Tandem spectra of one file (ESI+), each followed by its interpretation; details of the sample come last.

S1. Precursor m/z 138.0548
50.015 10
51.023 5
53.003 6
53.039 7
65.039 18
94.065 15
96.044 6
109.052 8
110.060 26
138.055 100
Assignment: Composition C7H8NO2+; not identified further. Elutes at 1.3 min.
Assigned peaks: 50.015 C4H2+•; 51.023 C4H3+ loss of C3H5NO2; 53.003 C3HO+ loss of C4H7NO; 53.039 C4H5+ loss of C3H3NO2; 65.039 C5H5+ loss of C2H3NO2; 94.065 C6H8N+ loss of CO2; 96.044 C5H6NO+ loss of C2H2O; 109.052 C6H7NO+•; 110.060 C6H8NO+ loss of CO; 138.055 C7H8NO2+ (precursor)

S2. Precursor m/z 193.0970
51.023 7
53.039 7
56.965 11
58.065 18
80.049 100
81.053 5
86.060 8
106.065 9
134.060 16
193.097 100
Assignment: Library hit: 3-Hydroxycotinine; C10H12N2O2; [M+H]+; CN1C(=O)C(O)CC1c1cccnc1. Elutes at 1.6 min.
Assigned peaks: 58.065 C3H8N+ loss of C7H5NO2; 80.049 C5H6N+ from *c1cccnc1; 86.060 C4H8NO+ loss of C6H5NO; 106.065 C7H8N+ loss of C3H5NO2; 134.060 C8H8NO+ loss of C2H5NO; 193.097 C10H13N2O2+ (precursor)

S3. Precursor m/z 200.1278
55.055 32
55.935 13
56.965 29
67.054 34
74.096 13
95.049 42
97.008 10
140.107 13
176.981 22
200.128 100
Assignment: Composition C10H18NO3+; not identified further. Elutes at 1.8 min.
Assigned peaks: 55.055 C4H7+ loss of C6H11NO3; 67.054 C5H7+ loss of C5H11NO3; 74.096 C4H12N+ loss of C6H6O3; 95.049 C6H7O+ loss of C4H11NO2; 140.107 C8H14NO+ loss of C2H4O2; 200.128 C10H18NO3+ (precursor)

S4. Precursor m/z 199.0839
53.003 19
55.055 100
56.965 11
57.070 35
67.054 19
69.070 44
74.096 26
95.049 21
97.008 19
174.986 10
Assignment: Level 3: C10H12N2O | [M+Na]+ | cotinine or isomer | CN1C(=O)CCC1c1cccnc1. Elutes at 1.9 min.
Assigned peaks: 55.055 C4H7+ loss of C6H5N2NaO; 57.070 C4H9+ loss of C6H3N2NaO; 67.054 C5H7+ loss of C5H5N2NaO; 69.070 C5H9+ loss of C5H3N2NaO; 95.049 C6H7O+ loss of C4H5N2Na

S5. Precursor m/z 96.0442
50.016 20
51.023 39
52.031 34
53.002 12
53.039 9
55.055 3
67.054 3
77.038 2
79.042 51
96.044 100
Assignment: Composition C5H6NO+; not identified further. Elutes at 1.9 min.
Assigned peaks: 50.016 C4H2+•; 51.023 C4H3+ loss of CH3NO; 53.002 C3HO+ loss of C2H5N; 53.039 C4H5+ loss of HNCO; 79.042 C5H5N+•; 96.044 C5H6NO+ (precursor)

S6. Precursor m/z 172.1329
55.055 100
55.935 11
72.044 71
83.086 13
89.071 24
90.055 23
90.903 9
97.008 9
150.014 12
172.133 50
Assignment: Composition C9H18NO2+; not identified further. Elutes at 3.8 min.
Assigned peaks: 55.055 C4H7+ loss of C5H11NO2; 72.044 C3H6NO+ loss of C6H12O; 83.086 C6H11+ loss of C3H7NO2; 90.055 C3H8NO2+ loss of C6H10; 172.133 C9H18NO2+ (precursor)

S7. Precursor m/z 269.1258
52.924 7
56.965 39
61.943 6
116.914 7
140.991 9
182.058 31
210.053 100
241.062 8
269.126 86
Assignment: Composition C14H18N2NaO2+; not identified further. This ion alone may not settle the call. Elutes at 5.0 min.
Assigned peaks: 182.058 C10H9NNaO+ loss of C4H9NO; 210.053 C11H9NNaO2+ loss of C3H9N; 269.126 C14H18N2NaO2+ (precursor)

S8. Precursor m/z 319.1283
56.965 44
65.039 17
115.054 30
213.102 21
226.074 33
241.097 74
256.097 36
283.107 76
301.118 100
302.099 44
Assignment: Ion C16H19N2O5+, likely [M+H]+ of C16H18N2O5; structure open. Elutes at 6.4 min.
Assigned peaks: 65.039 C5H5+; 115.054 C9H7+; 213.102 C13H13N2O+ loss of C3H6O4; 226.074 C13H10N2O2+•; 241.097 C14H13N2O2+ loss of C2H6O3; 256.097 C15H14NO3+ loss of CH5NO2; 283.107 C16H15N2O3+ loss of 2 H2O; 301.118 C16H17N2O4+ loss of H2O
Chance of each structure for C16H18N2O5 [M+H]+: C=CC1=C(C)C(=O)NC1(O)C=C1NC(=O)C(CCC(=O)O)=C1C (0.07); C=CC1=C(C)C(O)(C=C2NC(=O)C(CCC(=O)O)=C2C)NC1=O (0.04); something else (0.89)

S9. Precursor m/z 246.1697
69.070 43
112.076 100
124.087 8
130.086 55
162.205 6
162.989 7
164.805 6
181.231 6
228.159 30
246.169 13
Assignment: Composition C12H24NO4+; not identified further. Elutes at 7.6 min.
Assigned peaks: 69.070 C5H9+ loss of C7H15NO4; 112.076 C6H10NO+ loss of C6H14O3; 130.086 C6H12NO2+ loss of C6H12O2; 228.159 C12H22NO3+ loss of H2O; 246.169 C12H24NO4+ (precursor)

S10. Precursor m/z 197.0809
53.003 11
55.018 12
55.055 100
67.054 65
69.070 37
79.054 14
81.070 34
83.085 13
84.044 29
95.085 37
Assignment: Composition C10H13O4+; not identified further. Elutes at 8.0 min.
Assigned peaks: 53.003 C3HO+ loss of C7H12O3; 55.018 C3H3O+ loss of C7H10O3; 55.055 C4H7+ loss of C6H6O4; 67.054 C5H7+ loss of C5H6O4; 69.070 C5H9+ loss of C5H4O4; 79.054 C6H7+ loss of C4H6O4; 81.070 C6H9+ loss of C4H4O4; 83.085 C6H11+ loss of C4H2O4; 95.085 C7H11+ loss of C3H2O4

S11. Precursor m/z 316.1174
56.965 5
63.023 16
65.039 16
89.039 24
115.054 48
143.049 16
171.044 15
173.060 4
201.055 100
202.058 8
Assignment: Composition C17H18NO5+; not identified further. Elutes at 9.2 min.
Assigned peaks: 63.023 C5H3+; 65.039 C5H5+; 89.039 C7H5+; 115.054 C9H7+; 143.049 C10H7O+ loss of C7H11NO4; 171.044 C11H7O2+ loss of C6H11NO3; 173.060 C11H9O2+ loss of C6H9NO3; 201.055 C12H9O3+ loss of C5H9NO2

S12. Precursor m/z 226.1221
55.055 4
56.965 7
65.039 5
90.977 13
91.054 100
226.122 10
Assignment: Composition C15H16NO+; not identified further. Elutes at 10.5 min.
Assigned peaks: 55.055 C4H7+ loss of C11H9NO; 65.039 C5H5+ loss of C10H11NO; 91.054 C7H7+ loss of C8H9NO; 226.122 C15H16NO+ (precursor)

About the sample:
Organism or sample type: Homo sapiens
MS platform: Q Exactive
Study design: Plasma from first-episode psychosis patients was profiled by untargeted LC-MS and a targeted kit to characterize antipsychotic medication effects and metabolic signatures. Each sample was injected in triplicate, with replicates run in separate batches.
Clinical group: first episode psychosis
Material: plasma
Study: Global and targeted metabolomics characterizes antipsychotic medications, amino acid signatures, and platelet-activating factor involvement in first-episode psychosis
